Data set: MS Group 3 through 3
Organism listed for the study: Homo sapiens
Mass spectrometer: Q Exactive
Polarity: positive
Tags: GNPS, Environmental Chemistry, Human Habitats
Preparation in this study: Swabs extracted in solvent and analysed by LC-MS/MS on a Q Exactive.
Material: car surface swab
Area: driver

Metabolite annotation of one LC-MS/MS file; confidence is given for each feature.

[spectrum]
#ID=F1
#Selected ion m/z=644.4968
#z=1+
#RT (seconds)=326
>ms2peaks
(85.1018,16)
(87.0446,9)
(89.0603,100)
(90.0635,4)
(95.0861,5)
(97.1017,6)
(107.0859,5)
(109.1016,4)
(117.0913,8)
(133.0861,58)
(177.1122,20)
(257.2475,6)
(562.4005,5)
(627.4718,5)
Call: Ion formula C32H70NO11+; adduct and structure open. Class: Organooxygen compounds.
Assigned peaks: 85.1018 = C6H13+; 87.0446 = C4H7O2+; 89.0603 = C4H9O2+; 95.0861 = C7H11+; 97.1017 = C7H13+; 107.0859 = C8H11+; 109.1016 = C8H13+; 117.0913 = C6H13O2+; 133.0861 = C6H13O3+; 177.1122 = C8H17O4+; 257.2475 = C16H33O2+

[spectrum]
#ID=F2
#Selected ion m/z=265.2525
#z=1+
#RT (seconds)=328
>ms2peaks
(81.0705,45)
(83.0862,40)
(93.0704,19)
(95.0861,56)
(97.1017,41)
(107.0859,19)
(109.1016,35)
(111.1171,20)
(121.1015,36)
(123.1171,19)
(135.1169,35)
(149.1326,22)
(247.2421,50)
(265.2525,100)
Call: Ion formula C18H33O+; adduct and structure open. Class: Fatty Acyls.
Assigned peaks: 81.0705 = C6H9+ loss of C12H24O; 83.0862 = C6H11+ loss of C12H22O; 93.0704 = C7H9+ loss of C11H24O; 95.0861 = C7H11+ loss of C11H22O; 97.1017 = C7H13+ loss of C11H20O; 107.0859 = C8H11+ loss of C10H22O; 109.1016 = C8H13+ loss of C10H20O; 111.1171 = C8H15+ loss of C10H18O; 121.1015 = C9H13+ loss of C9H20O; 123.1171 = C9H15+ loss of C9H18O; 135.1169 = C10H15+ loss of C8H18O; 149.1326 = C11H17+ loss of C7H16O; 247.2421 = C18H31+ loss of H2O; 265.2525 = precursor

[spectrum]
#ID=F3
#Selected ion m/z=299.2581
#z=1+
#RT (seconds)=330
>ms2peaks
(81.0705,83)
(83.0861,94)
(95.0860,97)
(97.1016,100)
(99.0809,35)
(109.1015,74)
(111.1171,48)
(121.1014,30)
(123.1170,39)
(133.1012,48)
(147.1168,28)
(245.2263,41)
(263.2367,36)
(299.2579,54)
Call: Ion formula C18H35O3+; adduct and structure open.
Assigned peaks: 81.0705 = C6H9+; 83.0861 = C6H11+; 95.0860 = C7H11+; 97.1016 = C7H13+; 99.0809 = C6H11O+; 109.1015 = C8H13+ loss of C10H22O3; 111.1171 = C8H15+ loss of C10H20O3; 121.1014 = C9H13+ loss of C9H22O3; 123.1170 = C9H15+ loss of C9H20O3; 133.1012 = C10H13+ loss of C8H22O3; 147.1168 = C11H15+ loss of C7H20O3; 245.2263 = C18H29+ loss of 3 H2O; 263.2367 = C18H31O+ loss of 2 H2O; 299.2579 = precursor

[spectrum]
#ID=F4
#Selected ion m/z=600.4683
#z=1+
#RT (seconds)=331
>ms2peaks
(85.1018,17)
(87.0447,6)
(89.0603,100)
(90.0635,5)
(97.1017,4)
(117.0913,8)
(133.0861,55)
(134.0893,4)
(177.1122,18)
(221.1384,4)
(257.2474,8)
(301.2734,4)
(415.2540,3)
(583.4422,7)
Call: Likely formula C30H62O10 ([M+NH4]+, ion C30H66NO10+). Class: Organooxygen compounds.
Assigned peaks: 85.1018 = C6H13+; 87.0447 = C4H7O2+; 89.0603 = C4H9O2+; 97.1017 = C7H13+; 117.0913 = C6H13O2+; 133.0861 = C6H13O3+; 177.1122 = C8H17O4+; 221.1384 = C10H21O5+; 257.2474 = C16H33O2+; 583.4422 = C30H63O10+ loss of NH3
Candidates for C30H62O10 [M+NH4]+, with the chance of each: CCCCCCCCCCOCC(C)OCC(C)OCCOCCOCCOCCOCCOCCOCCO: 0.51; Polidocanol, CCCCCCCCCCCCOCCOCCOCCOCCOCCOCCOCCOCCOCCO: 0.03; none of these: 0.46

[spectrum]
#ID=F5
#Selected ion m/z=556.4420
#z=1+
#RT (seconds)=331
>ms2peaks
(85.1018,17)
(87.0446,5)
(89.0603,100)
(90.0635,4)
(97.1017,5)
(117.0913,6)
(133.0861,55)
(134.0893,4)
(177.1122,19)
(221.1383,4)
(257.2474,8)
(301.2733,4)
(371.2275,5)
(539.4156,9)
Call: Ion formula C28H62NO9+; adduct and structure open. Class: Organooxygen compounds.
Assigned peaks: 85.1018 = C6H13+; 87.0446 = C4H7O2+; 89.0603 = C4H9O2+; 97.1017 = C7H13+; 117.0913 = C6H13O2+; 133.0861 = C6H13O3+; 177.1122 = C8H17O4+; 257.2474 = C16H33O2+; 301.2733 = C18H37O3+; 371.2275 = C16H35O9+ loss of C12H27N; 539.4156 = C28H59O9+ loss of NH3

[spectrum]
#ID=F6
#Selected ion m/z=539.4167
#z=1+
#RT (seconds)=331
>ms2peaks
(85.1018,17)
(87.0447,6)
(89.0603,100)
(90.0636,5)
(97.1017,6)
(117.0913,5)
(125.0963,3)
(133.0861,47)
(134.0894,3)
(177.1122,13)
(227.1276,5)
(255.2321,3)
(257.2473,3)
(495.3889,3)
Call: Likely formula C28H58O9 ([M+H]+, ion C28H59O9+). Class: Organooxygen compounds.
Assigned peaks: 85.1018 = C6H13+; 87.0447 = C4H7O2+; 89.0603 = C4H9O2+; 97.1017 = C7H13+; 117.0913 = C6H13O2+; 133.0861 = C6H13O3+; 177.1122 = C8H17O4+; 227.1276 = C12H19O4+
Candidates for C28H58O9 [M+H]+, with the chance of each: Octaethylene glycol monododecyl ether, CCCCCCCCCCCCOCCOCCOCCOCCOCCOCCOCCOCCO: 0.47; CC(C)CC(C)CC(CC(C)C)OCCOCCOCCOCCOCCOCCOCCOCCO: 0.05; none of these: 0.48

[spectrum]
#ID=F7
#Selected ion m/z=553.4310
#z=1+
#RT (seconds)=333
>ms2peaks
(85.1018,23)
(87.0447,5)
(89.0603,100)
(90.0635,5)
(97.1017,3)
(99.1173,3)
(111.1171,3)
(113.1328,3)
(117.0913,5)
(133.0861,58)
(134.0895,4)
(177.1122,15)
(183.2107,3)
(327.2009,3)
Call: Ion formula C29H61O9+; adduct and structure open. Class: Organooxygen compounds.
Assigned peaks: 85.1018 = C6H13+; 87.0447 = C4H7O2+; 89.0603 = C4H9O2+; 117.0913 = C6H13O2+; 133.0861 = C6H13O3+; 177.1122 = C8H17O4+

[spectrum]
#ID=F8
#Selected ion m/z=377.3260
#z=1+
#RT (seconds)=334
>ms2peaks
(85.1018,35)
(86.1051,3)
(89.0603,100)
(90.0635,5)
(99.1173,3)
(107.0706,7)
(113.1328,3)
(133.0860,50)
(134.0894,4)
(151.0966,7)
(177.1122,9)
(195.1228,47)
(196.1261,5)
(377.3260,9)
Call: Ion formula C21H45O5+; adduct and structure open. Class: Organooxygen compounds.
Assigned peaks: 85.1018 = C6H13+; 107.0706 = C4H11O3+; 151.0966 = C6H15O4+; 195.1228 = C8H19O5+ loss of C13H26; 377.3260 = precursor

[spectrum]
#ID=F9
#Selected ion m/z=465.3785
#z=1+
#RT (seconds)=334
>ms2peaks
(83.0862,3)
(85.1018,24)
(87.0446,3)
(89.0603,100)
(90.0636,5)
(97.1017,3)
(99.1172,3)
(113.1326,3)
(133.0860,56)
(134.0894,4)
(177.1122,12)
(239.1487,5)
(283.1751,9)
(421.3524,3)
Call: Likely formula C25H52O7 ([M+H]+, ion C25H53O7+). Class: Organooxygen compounds.
Assigned peaks: 85.1018 = C6H13+; 239.1487 = C10H23O6+; 283.1751 = C12H27O7+ loss of C13H26
Candidates for C25H52O7 [M+H]+, with the chance of each: CCCCCCCCCCCCCOCCOCCOCCOCCOCCOCCO: 0.30; CC(C)CCCCCCCCCCOCCOCCOCCOCCOCCOCCO: 0.05; none of these: 0.65

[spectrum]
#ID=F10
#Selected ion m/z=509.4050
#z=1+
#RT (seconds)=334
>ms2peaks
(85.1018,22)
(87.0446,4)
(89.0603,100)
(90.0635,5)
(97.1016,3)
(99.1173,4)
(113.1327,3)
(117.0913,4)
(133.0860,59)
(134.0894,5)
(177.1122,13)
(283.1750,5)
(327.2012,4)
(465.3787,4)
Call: Likely formula C27H56O8 ([M+H]+, ion C27H57O8+). Class: Organooxygen compounds.
Assigned peaks: 85.1018 = C6H13+; 283.1750 = C12H27O7+; 327.2012 = C14H31O8+ loss of C13H26; 465.3787 = C25H53O7+ loss of C2H4O
Candidates for C27H56O8 [M+H]+, with the chance of each: CCCCCCCCCCCCCOCCOCCOCCOCCOCCOCCOCCO: 0.13; CC(C)CCCCCCCCCCOCCOCCOCCOCCOCCOCCOCCO: 0.09; none of these: 0.78

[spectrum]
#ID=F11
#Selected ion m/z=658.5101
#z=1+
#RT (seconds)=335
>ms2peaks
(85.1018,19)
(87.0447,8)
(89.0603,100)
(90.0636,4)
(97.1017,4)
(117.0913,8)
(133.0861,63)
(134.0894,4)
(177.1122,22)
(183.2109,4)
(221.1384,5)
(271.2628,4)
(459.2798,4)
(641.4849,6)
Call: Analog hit: Polidocanol | CCCCCCCCCCCCOCCOCCOCCOCCOCCOCCOCCOCCOCCO | [M+NH4]+ | delta +58.0419 | +C3H6O. (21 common, 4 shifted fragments) Formula C33H68O11, [M+NH4]+. The scaffold is a hypothesis.
Assigned peaks: 85.1018 = C6H13+; 87.0447 = C4H7O2+; 89.0603 = C4H9O2+; 97.1017 = C7H13+; 117.0913 = C6H13O2+; 133.0861 = C6H13O3+; 177.1122 = C8H17O4+; 221.1384 = C10H21O5+; 271.2628 = C17H35O2+; 641.4849 = C33H69O11+ loss of NH3

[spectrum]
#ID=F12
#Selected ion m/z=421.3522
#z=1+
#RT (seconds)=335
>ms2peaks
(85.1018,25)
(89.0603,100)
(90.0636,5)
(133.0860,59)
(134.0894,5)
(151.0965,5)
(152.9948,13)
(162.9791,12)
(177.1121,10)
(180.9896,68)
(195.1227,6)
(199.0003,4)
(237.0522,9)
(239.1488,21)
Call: Likely formula C23H48O6 ([M+H]+, ion C23H49O6+). Class: Organooxygen compounds.
Assigned peaks: 85.1018 = C6H13+; 151.0965 = C6H15O4+; 195.1227 = C8H19O5+; 239.1488 = C10H23O6+ loss of C13H26
Candidates for C23H48O6 [M+H]+, with the chance of each: 2-[2-[2-[2-(2-tridecoxyethoxy)ethoxy]ethoxy]ethoxy]ethanol, CCCCCCCCCCCCCOCCOCCOCCOCCOCCO: 0.30; none of these: 0.70

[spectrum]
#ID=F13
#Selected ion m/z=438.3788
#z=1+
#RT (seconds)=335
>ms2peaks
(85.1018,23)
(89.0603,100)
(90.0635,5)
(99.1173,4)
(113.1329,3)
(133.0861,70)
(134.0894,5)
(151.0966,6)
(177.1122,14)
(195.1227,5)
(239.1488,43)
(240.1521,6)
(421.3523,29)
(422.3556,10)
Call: Likely formula C23H48O6 ([M+NH4]+, ion C23H52NO6+). Class: Organooxygen compounds.
Assigned peaks: 85.1018 = C6H13+; 151.0966 = C6H15O4+; 195.1227 = C8H19O5+; 239.1488 = C10H23O6+ loss of C13H29N; 421.3523 = C23H49O6+ loss of NH3
Candidates for C23H48O6 [M+NH4]+, with the chance of each: 2-[2-[2-[2-(2-tridecoxyethoxy)ethoxy]ethoxy]ethoxy]ethanol, CCCCCCCCCCCCCOCCOCCOCCOCCOCCO: 0.30; none of these: 0.70

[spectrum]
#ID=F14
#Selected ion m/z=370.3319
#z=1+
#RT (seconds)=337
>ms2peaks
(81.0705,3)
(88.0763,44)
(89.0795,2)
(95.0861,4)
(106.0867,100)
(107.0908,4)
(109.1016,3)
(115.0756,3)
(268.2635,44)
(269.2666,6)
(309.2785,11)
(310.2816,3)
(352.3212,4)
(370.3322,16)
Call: [M+H]+ of FA 18:1 amide of diethanolamine, C22H43NO3.
Assigned peaks: 88.0763 = C4H10NO+; 95.0861 = C7H11+; 106.0867 = C4H12NO2+; 268.2635 = C17H34NO+ loss of C5H10O2; 309.2785 = C20H37O2+ loss of C2H7NO; 370.3322 = precursor

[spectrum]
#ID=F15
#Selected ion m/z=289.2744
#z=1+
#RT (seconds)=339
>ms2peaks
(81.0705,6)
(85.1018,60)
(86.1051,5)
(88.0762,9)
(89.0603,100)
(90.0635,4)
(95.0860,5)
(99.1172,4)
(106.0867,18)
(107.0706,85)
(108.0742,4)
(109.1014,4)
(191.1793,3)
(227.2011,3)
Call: Likely formula C17H36O3 ([M+H]+, ion C17H37O3+).
Assigned peaks: 81.0705 = C6H9+; 85.1018 = C6H13+; 95.0860 = C7H11+ loss of C10H26O3; 107.0706 = C4H11O3+ loss of C13H26; 109.1014 = C8H13+ loss of C9H24O3
Candidates for C17H36O3 [M+H]+, with the chance of each: 2-(2-tridecoxyethoxy)ethanol, CCCCCCCCCCCCCOCCOCCO: 0.10; none of these: 0.90

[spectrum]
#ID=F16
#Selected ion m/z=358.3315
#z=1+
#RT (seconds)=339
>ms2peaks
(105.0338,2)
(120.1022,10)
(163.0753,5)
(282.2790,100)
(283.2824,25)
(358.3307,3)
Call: Likely formula C21H43NO3 ([M+H]+, ion C21H44NO3+). Class: Fatty Acyls.
Assigned peaks: 120.1022 = C5H14NO2+; 282.2790 = C18H36NO+ loss of C3H8O2; 358.3307 = precursor
Candidates for C21H43NO3 [M+H]+, with the chance of each: CCCCCCCCCCCCCCCC(=O)NCCOCCOC (in silico): 0.14; none of these: 0.86

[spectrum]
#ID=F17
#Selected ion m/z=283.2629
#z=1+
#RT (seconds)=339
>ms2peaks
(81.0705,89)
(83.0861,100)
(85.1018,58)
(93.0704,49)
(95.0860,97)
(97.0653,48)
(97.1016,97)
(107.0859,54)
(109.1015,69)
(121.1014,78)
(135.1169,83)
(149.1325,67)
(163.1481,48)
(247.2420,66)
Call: C18H34O2, [M+H]+: FA 18:1 or an isomer (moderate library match). Class: fatty acid.
Assigned peaks: 81.0705 = C6H9+; 83.0861 = C6H11+; 85.1018 = C6H13+ loss of C12H22O2; 93.0704 = C7H9+ loss of C11H26O2; 95.0860 = C7H11+ loss of C11H24O2; 97.0653 = C6H9O+ loss of C12H26O; 97.1016 = C7H13+ loss of C11H22O2; 107.0859 = C8H11+ loss of C10H24O2; 109.1015 = C8H13+ loss of C10H22O2; 121.1014 = C9H13+ loss of C9H22O2; 135.1169 = C10H15+ loss of C8H20O2; 149.1325 = C11H17+ loss of C7H18O2; 247.2420 = C18H31+ loss of 2 H2O

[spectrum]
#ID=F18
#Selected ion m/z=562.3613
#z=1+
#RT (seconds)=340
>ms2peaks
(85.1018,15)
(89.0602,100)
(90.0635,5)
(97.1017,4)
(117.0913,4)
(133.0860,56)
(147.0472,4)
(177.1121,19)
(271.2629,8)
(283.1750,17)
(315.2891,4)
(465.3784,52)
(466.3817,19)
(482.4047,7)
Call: Likely formula C25H52O10S ([M+NH4]+, ion C25H56NO10S+). Class: Organic sulfuric acids and derivatives.
Assigned peaks: 85.1018 = C6H13+; 89.0602 = C4H9O2+; 133.0860 = C6H13O3+; 177.1121 = C8H17O4+; 271.2629 = C17H35O2+; 283.1750 = C12H27O7+; 315.2891 = C19H39O3+; 465.3784 = C25H53O7+ loss of H3NO3S
Candidates for C25H52O10S [M+NH4]+, with the chance of each: CCCCCCCCCCCCCOCCOCCOCCOCCOCCOCCOS(=O)(=O)O: 0.47; none of these: 0.53

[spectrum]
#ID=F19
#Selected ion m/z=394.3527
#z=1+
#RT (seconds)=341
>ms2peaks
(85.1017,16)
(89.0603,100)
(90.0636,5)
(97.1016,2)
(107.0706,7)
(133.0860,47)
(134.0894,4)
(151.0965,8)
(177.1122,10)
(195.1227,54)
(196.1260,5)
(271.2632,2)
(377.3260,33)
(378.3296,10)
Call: Likely formula C21H44O5 ([M+NH4]+, ion C21H48NO5+). Class: Organooxygen compounds.
Assigned peaks: 85.1017 = C6H13+; 107.0706 = C4H11O3+; 151.0965 = C6H15O4+; 195.1227 = C8H19O5+ loss of C13H29N; 377.3260 = C21H45O5+ loss of NH3
Candidates for C21H44O5 [M+NH4]+, with the chance of each: 2-[2-[2-(2-tridecoxyethoxy)ethoxy]ethoxy]ethanol, CCCCCCCCCCCCCOCCOCCOCCOCCO: 0.30; 2-[2-[2-[2-(11-methyldodecoxy)ethoxy]ethoxy]ethoxy]ethanol, CC(C)CCCCCCCCCCOCCOCCOCCOCCO: 0.05; none of these: 0.65

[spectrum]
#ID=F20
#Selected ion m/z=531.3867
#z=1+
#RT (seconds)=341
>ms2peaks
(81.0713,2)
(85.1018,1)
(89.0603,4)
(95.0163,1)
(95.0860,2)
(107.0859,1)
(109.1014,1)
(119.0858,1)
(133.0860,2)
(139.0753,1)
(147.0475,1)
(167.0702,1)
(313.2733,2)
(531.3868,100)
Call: Likely formula C27H56O8 ([M+Na]+, ion C27H56NaO8+). Class: Organooxygen compounds. This ion alone may not settle the call.
Assigned peaks: 85.1018 = C6H13+; 95.0860 = C7H11+; 107.0859 = C8H11+; 109.1014 = C8H13+; 119.0858 = C9H11+; 139.0753 = C8H11O2+; 167.0702 = C9H11O3+; 313.2733 = C19H37O3+; 531.3868 = precursor

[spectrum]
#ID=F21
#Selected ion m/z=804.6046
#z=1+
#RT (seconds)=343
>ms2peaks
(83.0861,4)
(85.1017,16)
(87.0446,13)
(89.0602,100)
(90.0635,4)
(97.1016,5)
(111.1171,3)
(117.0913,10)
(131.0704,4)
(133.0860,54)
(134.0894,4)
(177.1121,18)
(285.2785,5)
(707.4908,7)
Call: Likely formula C40H82O14 ([M+NH4]+, ion C40H86NO14+). Class: Organooxygen compounds.
Assigned peaks: 83.0861 = C6H11+; 85.1017 = C6H13+; 87.0446 = C4H7O2+; 89.0602 = C4H9O2+; 97.1016 = C7H13+; 117.0913 = C6H13O2+; 133.0860 = C6H13O3+; 177.1121 = C8H17O4+; 285.2785 = C18H37O2+
Candidates for C40H82O14 [M+NH4]+, with the chance of each: CCCCCCCCCCCCCCOCCOCCOCCOCCOCCOCCOCCOCCOCCOCCOCCOCCOCCO: 0.49; none of these: 0.51

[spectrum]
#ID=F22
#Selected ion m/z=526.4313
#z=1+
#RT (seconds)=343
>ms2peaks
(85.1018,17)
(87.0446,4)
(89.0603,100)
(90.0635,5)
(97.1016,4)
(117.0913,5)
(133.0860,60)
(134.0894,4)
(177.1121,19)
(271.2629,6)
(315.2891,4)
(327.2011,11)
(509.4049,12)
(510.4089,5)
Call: Likely formula C27H56O8 ([M+NH4]+, ion C27H60NO8+). Class: Organooxygen compounds.
Assigned peaks: 85.1018 = C6H13+; 97.1016 = C7H13+; 117.0913 = C6H13O2+; 271.2629 = C17H35O2+; 327.2011 = C14H31O8+ loss of C13H29N; 509.4049 = C27H57O8+ loss of NH3
Candidates for C27H56O8 [M+NH4]+, with the chance of each: CCCCCCCCCCCCCOCCOCCOCCOCCOCCOCCOCCO: 0.19; CCCCCCCCCCCC(C)OCCOCCOCCOCCOCCOCCOCCO (in silico): 0.10; none of these: 0.71

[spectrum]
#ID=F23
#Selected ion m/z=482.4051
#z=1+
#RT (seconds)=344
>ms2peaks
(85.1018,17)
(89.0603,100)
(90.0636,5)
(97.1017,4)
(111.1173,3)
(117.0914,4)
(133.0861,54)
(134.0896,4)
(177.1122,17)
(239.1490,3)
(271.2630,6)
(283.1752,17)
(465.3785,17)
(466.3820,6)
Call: Likely formula C25H52O7 ([M+NH4]+, ion C25H56NO7+). Class: Organooxygen compounds.
Assigned peaks: 85.1018 = C6H13+; 283.1752 = C12H27O7+ loss of C13H29N; 465.3785 = C25H53O7+ loss of NH3
Candidates for C25H52O7 [M+NH4]+, with the chance of each: CCCCCCCCCCCCCOCCOCCOCCOCCOCCOCCO: 0.30; CC(C)CCCCCCCCCCOCCOCCOCCOCCOCCOCCO: 0.09; none of these: 0.61

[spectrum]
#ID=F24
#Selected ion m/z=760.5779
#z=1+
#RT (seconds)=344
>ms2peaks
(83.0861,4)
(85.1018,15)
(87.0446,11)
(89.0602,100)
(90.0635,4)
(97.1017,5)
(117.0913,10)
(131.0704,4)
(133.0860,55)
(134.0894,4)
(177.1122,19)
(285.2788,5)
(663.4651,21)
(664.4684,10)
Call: Likely formula C38H78O13 ([M+NH4]+, ion C38H82NO13+). Class: Organooxygen compounds.
Assigned peaks: 85.1018 = C6H13+; 87.0446 = C4H7O2+; 89.0602 = C4H9O2+; 97.1017 = C7H13+; 117.0913 = C6H13O2+; 133.0860 = C6H13O3+; 177.1122 = C8H17O4+; 285.2788 = C18H37O2+
Candidates for C38H78O13 [M+NH4]+, with the chance of each: CCCCCCCCCCCCCCOCCOCCOCCOCCOCCOCCOCCOCCOCCOCCOCCOCCO: 0.30; none of these: 0.70

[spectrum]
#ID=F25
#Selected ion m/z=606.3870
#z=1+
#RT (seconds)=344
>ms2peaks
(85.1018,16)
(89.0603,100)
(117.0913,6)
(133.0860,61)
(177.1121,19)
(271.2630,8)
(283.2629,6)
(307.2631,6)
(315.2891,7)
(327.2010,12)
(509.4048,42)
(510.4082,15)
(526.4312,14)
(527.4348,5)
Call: Likely formula C27H56O11S ([M+NH4]+, ion C27H60NO11S+). Class: Organic sulfuric acids and derivatives.
Assigned peaks: 85.1018 = C6H13+; 89.0603 = C4H9O2+; 117.0913 = C6H13O2+; 133.0860 = C6H13O3+; 177.1121 = C8H17O4+; 271.2630 = C17H35O2+; 283.2629 = C18H35O2+; 307.2631 = C20H35O2+; 315.2891 = C19H39O3+; 327.2010 = C14H31O8+; 509.4048 = C27H57O8+ loss of H3NO3S
Candidates for C27H56O11S [M+NH4]+, with the chance of each: CCCCCCCCCCCCCOCCOCCOCCOCCOCCOCCOCCOS(=O)(=O)O: 0.47; none of these: 0.53

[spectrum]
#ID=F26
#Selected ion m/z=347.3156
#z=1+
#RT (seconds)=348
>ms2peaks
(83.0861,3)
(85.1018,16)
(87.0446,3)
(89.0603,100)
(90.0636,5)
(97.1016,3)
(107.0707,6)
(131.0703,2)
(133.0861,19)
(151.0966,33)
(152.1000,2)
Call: Ion formula C20H43O4+; adduct and structure open. Class: Organooxygen compounds.
Assigned peaks: 85.1018 = C6H13+; 107.0707 = C4H11O3+; 151.0966 = C6H15O4+ loss of C14H28

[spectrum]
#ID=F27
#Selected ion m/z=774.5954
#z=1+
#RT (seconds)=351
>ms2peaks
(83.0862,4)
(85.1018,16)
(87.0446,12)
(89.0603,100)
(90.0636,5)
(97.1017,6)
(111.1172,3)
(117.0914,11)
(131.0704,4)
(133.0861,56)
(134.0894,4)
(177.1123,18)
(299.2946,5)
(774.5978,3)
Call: Likely formula C39H80O13 ([M+NH4]+, ion C39H84NO13+). Class: Organooxygen compounds.
Assigned peaks: 83.0862 = C6H11+; 85.1018 = C6H13+; 87.0446 = C4H7O2+; 89.0603 = C4H9O2+; 97.1017 = C7H13+; 117.0914 = C6H13O2+; 133.0861 = C6H13O3+; 177.1123 = C8H17O4+; 299.2946 = C19H39O2+; 774.5978 = precursor
Candidates for C39H80O13 [M+NH4]+, with the chance of each: CCCCCCCCCCCCCCCOCCOCCOCCOCCOCCOCCOCCOCCOCCOCCOCCOCCO: 0.49; none of these: 0.51

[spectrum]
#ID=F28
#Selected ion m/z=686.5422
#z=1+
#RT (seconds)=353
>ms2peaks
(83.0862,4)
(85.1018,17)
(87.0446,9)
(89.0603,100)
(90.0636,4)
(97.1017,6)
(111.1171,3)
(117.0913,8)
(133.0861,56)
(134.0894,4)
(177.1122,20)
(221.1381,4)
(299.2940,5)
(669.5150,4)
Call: Likely formula C35H72O11 ([M+NH4]+, ion C35H76NO11+). Class: Organooxygen compounds.
Assigned peaks: 83.0862 = C6H11+; 85.1018 = C6H13+; 87.0446 = C4H7O2+; 89.0603 = C4H9O2+; 97.1017 = C7H13+; 117.0913 = C6H13O2+; 133.0861 = C6H13O3+; 177.1122 = C8H17O4+; 299.2940 = C19H39O2+; 669.5150 = C35H73O11+ loss of NH3
Candidates for C35H72O11 [M+NH4]+, with the chance of each: CCCCCCCCCCCCCCCOCCOCCOCCOCCOCCOCCOCCOCCOCCOCCO: 0.61; none of these: 0.39

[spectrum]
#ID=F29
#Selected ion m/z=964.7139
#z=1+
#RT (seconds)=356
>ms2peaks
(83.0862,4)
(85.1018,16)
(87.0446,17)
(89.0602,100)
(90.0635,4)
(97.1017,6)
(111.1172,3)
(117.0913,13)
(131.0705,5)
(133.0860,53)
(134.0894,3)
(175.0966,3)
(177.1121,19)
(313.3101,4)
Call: Likely formula C48H98O17 ([M+NH4]+, ion C48H102NO17+).
Assigned peaks: 83.0862 = C6H11+; 85.1018 = C6H13+; 87.0446 = C4H7O2+; 89.0602 = C4H9O2+; 97.1017 = C7H13+; 117.0913 = C6H13O2+; 131.0705 = C6H11O3+; 133.0860 = C6H13O3+; 177.1121 = C8H17O4+
Candidates for C48H98O17 [M+NH4]+, with the chance of each: CCCCCCCCCCCCCCCCOCCOCCOCCOCCOCCOCCOCCOCCOCCOCCOCCOCCOCCOCCOCCOCCO: 0.30; none of these: 0.70

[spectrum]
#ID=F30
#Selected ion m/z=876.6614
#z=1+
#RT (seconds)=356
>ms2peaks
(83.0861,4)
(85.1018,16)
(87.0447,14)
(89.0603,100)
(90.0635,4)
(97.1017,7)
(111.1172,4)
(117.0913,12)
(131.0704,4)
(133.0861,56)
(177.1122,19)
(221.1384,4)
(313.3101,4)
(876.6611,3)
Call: Likely formula C44H90O15 ([M+NH4]+, ion C44H94NO15+). Class: Organooxygen compounds.
Assigned peaks: 83.0861 = C6H11+; 85.1018 = C6H13+; 87.0447 = C4H7O2+; 89.0603 = C4H9O2+; 97.1017 = C7H13+; 117.0913 = C6H13O2+; 131.0704 = C6H11O3+; 133.0861 = C6H13O3+; 177.1122 = C8H17O4+; 313.3101 = C20H41O2+; 876.6611 = precursor
Candidates for C44H90O15 [M+NH4]+, with the chance of each: CCCCCCCCCCCCCCCCOCCOCCOCCOCCOCCOCCOCCOCCOCCOCCOCCOCCOCCOCCO: 0.43; none of these: 0.57

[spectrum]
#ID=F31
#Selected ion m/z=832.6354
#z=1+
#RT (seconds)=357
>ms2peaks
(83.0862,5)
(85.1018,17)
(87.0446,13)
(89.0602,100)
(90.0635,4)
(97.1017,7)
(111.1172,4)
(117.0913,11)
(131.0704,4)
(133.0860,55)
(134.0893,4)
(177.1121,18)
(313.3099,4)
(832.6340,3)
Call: Likely formula C42H86O14 ([M+NH4]+, ion C42H90NO14+). Class: Organooxygen compounds.
Assigned peaks: 83.0862 = C6H11+; 85.1018 = C6H13+; 87.0446 = C4H7O2+; 89.0602 = C4H9O2+; 97.1017 = C7H13+; 117.0913 = C6H13O2+; 133.0860 = C6H13O3+; 177.1121 = C8H17O4+; 313.3099 = C20H41O2+; 832.6340 = precursor
Candidates for C42H86O14 [M+NH4]+, with the chance of each: CCCCCCCCCCCCCCCCOCCOCCOCCOCCOCCOCCOCCOCCOCCOCCOCCOCCOCCO: 0.30; none of these: 0.70

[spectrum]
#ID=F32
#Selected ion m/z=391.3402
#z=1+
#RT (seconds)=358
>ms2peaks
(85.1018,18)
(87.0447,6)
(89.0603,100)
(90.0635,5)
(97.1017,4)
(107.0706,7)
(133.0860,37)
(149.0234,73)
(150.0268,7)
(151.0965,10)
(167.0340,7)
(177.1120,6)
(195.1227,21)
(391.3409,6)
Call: Ion formula C22H47O5+; adduct and structure open. Class: Organooxygen compounds.
Assigned peaks: 85.1018 = C6H13+; 87.0447 = C4H7O2+; 107.0706 = C4H11O3+; 151.0965 = C6H15O4+; 195.1227 = C8H19O5+ loss of C14H28; 391.3409 = precursor

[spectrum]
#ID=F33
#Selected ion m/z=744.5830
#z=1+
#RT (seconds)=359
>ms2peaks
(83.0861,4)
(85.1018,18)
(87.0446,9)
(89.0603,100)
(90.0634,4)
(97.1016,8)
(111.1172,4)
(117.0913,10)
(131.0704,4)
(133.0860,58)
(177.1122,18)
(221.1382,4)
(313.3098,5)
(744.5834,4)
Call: Likely formula C38H78O12 ([M+NH4]+, ion C38H82NO12+). Class: Organooxygen compounds.
Assigned peaks: 83.0861 = C6H11+; 85.1018 = C6H13+; 87.0446 = C4H7O2+; 89.0603 = C4H9O2+; 97.1016 = C7H13+; 111.1172 = C8H15+; 117.0913 = C6H13O2+; 133.0860 = C6H13O3+; 177.1122 = C8H17O4+; 221.1382 = C10H21O5+; 313.3098 = C20H41O2+; 744.5834 = precursor
Candidates for C38H78O12 [M+NH4]+, with the chance of each: CCCCCCCCCCCCCCCCOCCOCCOCCOCCOCCOCCOCCOCCOCCOCCOCCO: 0.44; none of these: 0.56
